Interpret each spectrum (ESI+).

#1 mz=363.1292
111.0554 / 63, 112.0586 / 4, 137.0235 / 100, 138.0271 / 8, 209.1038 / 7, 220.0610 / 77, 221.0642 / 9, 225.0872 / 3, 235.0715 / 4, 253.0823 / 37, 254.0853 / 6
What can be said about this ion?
C16H19N4O6+; most likely C16H18N4O6 as [M+H]+. No structure assigned. It comes off at 8.7 min.
Assigned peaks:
111.0554: C5H7N2O+
137.0235: C7H5O3+
209.1038: C9H13N4O2+
220.0610: C11H10NO4+
253.0823: C11H13N2O5+

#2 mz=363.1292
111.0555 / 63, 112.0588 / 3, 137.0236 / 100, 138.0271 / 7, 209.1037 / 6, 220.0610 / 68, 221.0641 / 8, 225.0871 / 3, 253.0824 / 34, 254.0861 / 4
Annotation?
C16H19N4O6+; most likely C16H18N4O6 as [M+H]+. No structure assigned. It comes off at 8.7 min.
Assigned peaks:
111.0555: C5H7N2O+
137.0236: C7H5O3+
209.1037: C9H13N4O2+
220.0610: C11H10NO4+
253.0824: C11H13N2O5+

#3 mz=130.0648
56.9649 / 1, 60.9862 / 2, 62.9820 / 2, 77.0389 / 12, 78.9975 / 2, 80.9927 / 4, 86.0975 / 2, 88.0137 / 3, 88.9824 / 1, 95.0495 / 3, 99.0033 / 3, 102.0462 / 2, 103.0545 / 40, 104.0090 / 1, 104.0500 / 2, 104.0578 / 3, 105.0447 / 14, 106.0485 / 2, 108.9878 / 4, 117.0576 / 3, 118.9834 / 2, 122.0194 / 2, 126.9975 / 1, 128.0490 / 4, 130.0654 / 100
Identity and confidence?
The ion is C9H8N+. It comes off at 9.0 min.
Assigned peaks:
77.0389: C6H5+ loss of C3H3N
103.0545: C8H7+ loss of HCN
104.0500: C7H6N+ loss of C2H2
130.0654: C9H8N+ precursor

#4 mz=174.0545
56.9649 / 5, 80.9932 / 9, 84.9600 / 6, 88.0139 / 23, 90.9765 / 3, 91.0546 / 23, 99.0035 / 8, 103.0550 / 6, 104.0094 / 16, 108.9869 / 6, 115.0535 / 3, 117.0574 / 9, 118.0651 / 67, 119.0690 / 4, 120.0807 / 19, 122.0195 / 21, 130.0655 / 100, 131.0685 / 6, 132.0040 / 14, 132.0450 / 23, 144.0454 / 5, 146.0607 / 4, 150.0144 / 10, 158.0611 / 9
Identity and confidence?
The ion is C10H8NO2+. It comes off at 8.8 min.
Assigned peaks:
91.0546: C7H7+ loss of C3HNO2
103.0550: C8H7+ loss of C2HNO2
118.0651: C8H8N+ loss of C2O2
130.0655: C9H8N+ loss of CO2
132.0450: C8H6NO+ loss of C2H2O
144.0454: C9H6NO+ loss of CH2O

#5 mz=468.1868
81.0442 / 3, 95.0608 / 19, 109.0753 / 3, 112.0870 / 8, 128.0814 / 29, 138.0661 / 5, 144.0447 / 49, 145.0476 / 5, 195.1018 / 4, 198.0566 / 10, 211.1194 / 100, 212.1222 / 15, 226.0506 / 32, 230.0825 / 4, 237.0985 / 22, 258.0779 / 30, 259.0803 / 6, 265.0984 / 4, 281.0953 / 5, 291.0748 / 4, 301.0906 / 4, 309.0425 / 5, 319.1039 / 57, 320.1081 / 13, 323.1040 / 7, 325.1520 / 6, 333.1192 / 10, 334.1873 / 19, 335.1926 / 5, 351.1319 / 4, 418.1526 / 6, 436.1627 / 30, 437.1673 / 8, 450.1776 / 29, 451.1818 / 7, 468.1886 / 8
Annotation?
C23H26N5O6+; most likely C23H25N5O6 as [M+H]+. No structure assigned. Likely class: Carboxylic acids and derivatives. It comes off at 9.2 min.
Assigned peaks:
95.0608: C5H7N2+
112.0870: C5H10N3+
128.0814: C5H10N3O+
138.0661: C6H8N3O+
144.0447: C9H6NO+
211.1194: C9H15N4O2+
226.0506: C13H8NO3+
237.0985: C10H13N4O3+
258.0779: C15H8N5+
319.1039: C14H15N4O5+
323.1040: C18H15N2O4+
325.1520: C14H21N4O5+
333.1192: C15H17N4O5+
351.1319: C15H19N4O6+
418.1526: C22H20N5O4+ loss of CH6O2
436.1627: C22H22N5O5+ loss of CH4O
450.1776: C23H24N5O5+ loss of H2O
468.1886: C23H26N5O6+ precursor

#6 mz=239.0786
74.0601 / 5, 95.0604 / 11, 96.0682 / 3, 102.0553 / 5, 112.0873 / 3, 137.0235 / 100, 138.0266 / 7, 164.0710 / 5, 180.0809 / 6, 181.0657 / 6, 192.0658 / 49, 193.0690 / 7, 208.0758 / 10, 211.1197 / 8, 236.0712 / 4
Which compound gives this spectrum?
C12H12N2NaO2+; most likely C12H12N2O2 as [M+Na]+. No structure assigned. This ion alone may not settle the call. It comes off at 9.7 min.
Assigned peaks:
74.0601: C3H8NO+
95.0604: C5H7N2+
102.0553: C4H8NO2+
164.0710: C9H10NO2+ loss of C3H2NNa
192.0658: C11H9N2Na+•

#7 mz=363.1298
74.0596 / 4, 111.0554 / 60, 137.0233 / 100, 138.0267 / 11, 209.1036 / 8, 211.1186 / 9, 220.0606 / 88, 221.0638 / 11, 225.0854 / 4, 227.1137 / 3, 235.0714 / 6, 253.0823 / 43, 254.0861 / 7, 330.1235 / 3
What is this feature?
C16H19N4O6+; most likely C16H18N4O6 as [M+H]+. No structure assigned. It comes off at 8.7 min.
Assigned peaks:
74.0596: C3H8NO+
111.0554: C5H7N2O+
137.0233: C7H5O3+
209.1036: C9H13N4O2+
211.1186: C9H15N4O2+
220.0606: C11H10NO4+
235.0714: C11H11N2O4+
253.0823: C11H13N2O5+

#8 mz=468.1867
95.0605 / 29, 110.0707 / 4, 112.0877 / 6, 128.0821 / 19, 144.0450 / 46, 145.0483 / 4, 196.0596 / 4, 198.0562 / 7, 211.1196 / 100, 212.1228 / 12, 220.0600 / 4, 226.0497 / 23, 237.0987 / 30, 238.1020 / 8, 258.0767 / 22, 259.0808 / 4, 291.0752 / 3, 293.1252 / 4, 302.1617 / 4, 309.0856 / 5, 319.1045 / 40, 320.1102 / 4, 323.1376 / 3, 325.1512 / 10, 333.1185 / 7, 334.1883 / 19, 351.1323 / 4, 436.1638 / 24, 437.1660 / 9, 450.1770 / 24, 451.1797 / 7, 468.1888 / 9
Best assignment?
C23H26N5O6+; most likely C23H25N5O6 as [M+H]+. No structure assigned. Likely class: Carboxylic acids and derivatives. It comes off at 9.2 min.
Assigned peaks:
95.0605: C5H7N2+
112.0877: C5H10N3+
128.0821: C5H10N3O+
144.0450: C9H6NO+
198.0562: C12H8NO2+
211.1196: C9H15N4O2+
226.0497: C13H8NO3+
237.0987: C10H13N4O3+
258.0767: C14H12NO4+
319.1045: C14H15N4O5+
325.1512: C14H21N4O5+
436.1638: C22H22N5O5+ loss of CH4O
450.1770: C23H24N5O5+ loss of H2O
468.1888: C23H26N5O6+ precursor

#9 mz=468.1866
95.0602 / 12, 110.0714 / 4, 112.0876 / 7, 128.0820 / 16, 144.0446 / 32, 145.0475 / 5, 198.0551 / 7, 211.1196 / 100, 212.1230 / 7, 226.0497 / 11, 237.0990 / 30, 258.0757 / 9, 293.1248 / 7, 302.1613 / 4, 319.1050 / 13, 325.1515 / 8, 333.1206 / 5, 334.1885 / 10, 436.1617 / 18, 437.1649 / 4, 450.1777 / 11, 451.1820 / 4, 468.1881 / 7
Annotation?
C23H26N5O6+; most likely C23H25N5O6 as [M+H]+. No structure assigned. Likely class: Carboxylic acids and derivatives. It comes off at 9.3 min.
Assigned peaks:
95.0602: C5H7N2+
110.0714: C5H8N3+
112.0876: C5H10N3+
128.0820: C5H10N3O+
144.0446: C9H6NO+
198.0551: C12H8NO2+
211.1196: C9H15N4O2+
226.0497: C13H8NO3+
237.0990: C10H13N4O3+
258.0757: C14H12NO4+
293.1248: C13H17N4O4+
319.1050: C14H15N4O5+
325.1515: C14H21N4O5+
333.1206: C15H17N4O5+
436.1617: C22H22N5O5+ loss of CH4O
450.1777: C23H24N5O5+ loss of H2O
468.1881: C23H26N5O6+ precursor

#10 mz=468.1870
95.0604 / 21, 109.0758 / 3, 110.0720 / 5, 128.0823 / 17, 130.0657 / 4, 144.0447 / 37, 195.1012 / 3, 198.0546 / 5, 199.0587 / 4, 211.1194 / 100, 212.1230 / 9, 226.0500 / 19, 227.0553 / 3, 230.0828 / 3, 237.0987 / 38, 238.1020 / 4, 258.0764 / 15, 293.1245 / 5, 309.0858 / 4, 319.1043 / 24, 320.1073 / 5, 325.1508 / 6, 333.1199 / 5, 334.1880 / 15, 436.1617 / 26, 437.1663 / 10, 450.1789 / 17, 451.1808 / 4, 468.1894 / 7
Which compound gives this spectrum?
C23H26N5O6+; most likely C23H25N5O6 as [M+H]+. No structure assigned. Likely class: Carboxylic acids and derivatives. It comes off at 9.2 min.
Assigned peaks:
95.0604: C5H7N2+
110.0720: C5H8N3+
128.0823: C5H10N3O+
130.0657: C9H8N+
144.0447: C9H6NO+
198.0546: C12H8NO2+
211.1194: C9H15N4O2+
226.0500: C13H8NO3+
237.0987: C10H13N4O3+
258.0764: C14H12NO4+
293.1245: C13H17N4O4+
319.1043: C14H15N4O5+
325.1508: C14H21N4O5+
333.1199: C15H17N4O5+
436.1617: C22H22N5O5+ loss of CH4O
450.1789: C23H24N5O5+ loss of H2O
468.1894: C23H26N5O6+ precursor

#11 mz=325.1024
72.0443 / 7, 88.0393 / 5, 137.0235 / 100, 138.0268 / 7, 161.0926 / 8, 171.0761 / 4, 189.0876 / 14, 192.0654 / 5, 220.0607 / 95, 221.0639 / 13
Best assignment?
C14H17N2O7+; most likely C14H16N2O7 as [M+H]+. No structure assigned. Likely class: Carboxylic acids and derivatives. It comes off at 9.5 min.
Assigned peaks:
72.0443: C3H6NO+
88.0393: C3H6NO2+
137.0235: C7H5O3+
161.0926: C6H13N2O3+
189.0876: C7H13N2O4+
192.0654: C10H10NO3+
220.0607: C11H10NO4+

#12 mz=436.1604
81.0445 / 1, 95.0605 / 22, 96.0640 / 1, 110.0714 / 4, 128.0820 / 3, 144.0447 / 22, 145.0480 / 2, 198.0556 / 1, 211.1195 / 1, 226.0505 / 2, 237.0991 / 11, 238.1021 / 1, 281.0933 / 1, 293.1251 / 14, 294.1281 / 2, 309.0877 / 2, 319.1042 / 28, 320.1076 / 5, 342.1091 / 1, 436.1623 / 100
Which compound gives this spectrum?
C22H22N5O5+; most likely C22H21N5O5 as [M+H]+. No structure assigned. It comes off at 9.8 min.
Assigned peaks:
81.0445: C4H5N2+
95.0605: C5H7N2+
110.0714: C5H8N3+
128.0820: C5H10N3O+
144.0447: C9H6NO+
211.1195: C9H15N4O2+
226.0505: C13H8NO3+
237.0991: C10H13N4O3+
293.1251: C13H17N4O4+
309.0877: C17H13N2O4+
319.1042: C14H15N4O5+
342.1091: C17H16N3O5+ loss of C5H6N2
436.1623: C22H22N5O5+ precursor

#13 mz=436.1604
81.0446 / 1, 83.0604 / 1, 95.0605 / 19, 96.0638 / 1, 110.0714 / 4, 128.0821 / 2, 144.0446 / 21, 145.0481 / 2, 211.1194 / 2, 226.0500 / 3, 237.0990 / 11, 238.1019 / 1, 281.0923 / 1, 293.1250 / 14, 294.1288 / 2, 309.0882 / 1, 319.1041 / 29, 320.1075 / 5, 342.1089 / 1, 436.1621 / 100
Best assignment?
C22H22N5O5+; most likely C22H21N5O5 as [M+H]+. No structure assigned. It comes off at 9.8 min.
Assigned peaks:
95.0605: C5H7N2+
110.0714: C5H8N3+
128.0821: C5H10N3O+
144.0446: C9H6NO+
211.1194: C9H15N4O2+
226.0500: C13H8NO3+
237.0990: C10H13N4O3+
293.1250: C13H17N4O4+
309.0882: C17H13N2O4+
319.1041: C14H15N4O5+
342.1089: C17H16N3O5+ loss of C5H6N2
436.1621: C22H22N5O5+ precursor

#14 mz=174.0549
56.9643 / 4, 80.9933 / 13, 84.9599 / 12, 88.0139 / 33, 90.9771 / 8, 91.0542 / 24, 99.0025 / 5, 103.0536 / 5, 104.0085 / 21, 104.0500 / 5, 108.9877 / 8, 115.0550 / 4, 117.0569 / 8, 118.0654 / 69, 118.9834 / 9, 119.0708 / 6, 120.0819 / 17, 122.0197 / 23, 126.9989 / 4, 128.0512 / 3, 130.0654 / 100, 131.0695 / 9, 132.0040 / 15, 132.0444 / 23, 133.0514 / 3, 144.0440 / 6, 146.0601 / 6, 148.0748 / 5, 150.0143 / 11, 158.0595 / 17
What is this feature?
The ion is C10H8NO2+. It comes off at 8.8 min.
Assigned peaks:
91.0542: C7H7+ loss of C3HNO2
103.0536: C8H7+ loss of C2HNO2
104.0500: C7H6N+ loss of C3H2O2
115.0550: C9H7+ loss of CHNO2
118.0654: C8H8N+ loss of C2O2
130.0654: C9H8N+ loss of CO2
132.0444: C8H6NO+ loss of C2H2O
144.0440: C9H6NO+ loss of CH2O
146.0601: C9H8NO+ loss of CO

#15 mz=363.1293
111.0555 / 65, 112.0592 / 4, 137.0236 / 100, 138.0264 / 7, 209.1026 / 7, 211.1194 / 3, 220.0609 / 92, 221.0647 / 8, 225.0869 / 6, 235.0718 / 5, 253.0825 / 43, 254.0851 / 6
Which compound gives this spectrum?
C16H19N4O6+; most likely C16H18N4O6 as [M+H]+. No structure assigned. It comes off at 8.7 min.
Assigned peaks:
111.0555: C5H7N2O+
137.0236: C7H5O3+
220.0609: C11H10NO4+
225.0869: C10H13N2O4+
235.0718: C11H11N2O4+
253.0825: C11H13N2O5+

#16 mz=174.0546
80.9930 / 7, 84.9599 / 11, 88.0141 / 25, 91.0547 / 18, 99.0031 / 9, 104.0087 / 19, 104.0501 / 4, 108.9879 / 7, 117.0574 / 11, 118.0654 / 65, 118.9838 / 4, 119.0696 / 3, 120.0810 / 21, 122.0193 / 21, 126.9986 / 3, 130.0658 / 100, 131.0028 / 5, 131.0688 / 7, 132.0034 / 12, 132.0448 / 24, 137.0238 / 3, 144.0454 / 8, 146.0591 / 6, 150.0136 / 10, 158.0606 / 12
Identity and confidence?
The ion is C10H8NO2+. It comes off at 8.9 min.
Assigned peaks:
91.0547: C7H7+ loss of C3HNO2
117.0574: C8H7N+•
118.0654: C8H8N+ loss of C2O2
130.0658: C9H8N+ loss of CO2
132.0448: C8H6NO+ loss of C2H2O
144.0454: C9H6NO+ loss of CH2O

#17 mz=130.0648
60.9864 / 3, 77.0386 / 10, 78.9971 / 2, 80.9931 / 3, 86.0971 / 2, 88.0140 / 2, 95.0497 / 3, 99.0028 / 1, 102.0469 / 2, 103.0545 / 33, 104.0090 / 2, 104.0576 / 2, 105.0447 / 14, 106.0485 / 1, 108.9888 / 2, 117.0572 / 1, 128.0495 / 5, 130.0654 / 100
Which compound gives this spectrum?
The ion is C9H8N+. It comes off at 9.0 min.
Assigned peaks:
77.0386: C6H5+ loss of C3H3N
103.0545: C8H7+ loss of HCN
130.0654: C9H8N+ precursor

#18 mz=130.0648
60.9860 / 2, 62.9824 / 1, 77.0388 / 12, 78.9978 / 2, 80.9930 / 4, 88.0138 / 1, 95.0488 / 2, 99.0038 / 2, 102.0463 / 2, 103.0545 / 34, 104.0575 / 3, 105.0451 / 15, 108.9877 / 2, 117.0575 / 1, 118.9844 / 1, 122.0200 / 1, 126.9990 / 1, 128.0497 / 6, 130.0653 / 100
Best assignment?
The ion is C9H8N+. It comes off at 9.1 min.
Assigned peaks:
77.0388: C6H5+ loss of C3H3N
103.0545: C8H7+ loss of HCN
130.0653: C9H8N+ precursor

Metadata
Source: Pseudomonas putida
MS platform: maXis
Preparation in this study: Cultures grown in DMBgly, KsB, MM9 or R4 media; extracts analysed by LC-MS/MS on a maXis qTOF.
Strain: BW11M1
Medium: DMBgly
Data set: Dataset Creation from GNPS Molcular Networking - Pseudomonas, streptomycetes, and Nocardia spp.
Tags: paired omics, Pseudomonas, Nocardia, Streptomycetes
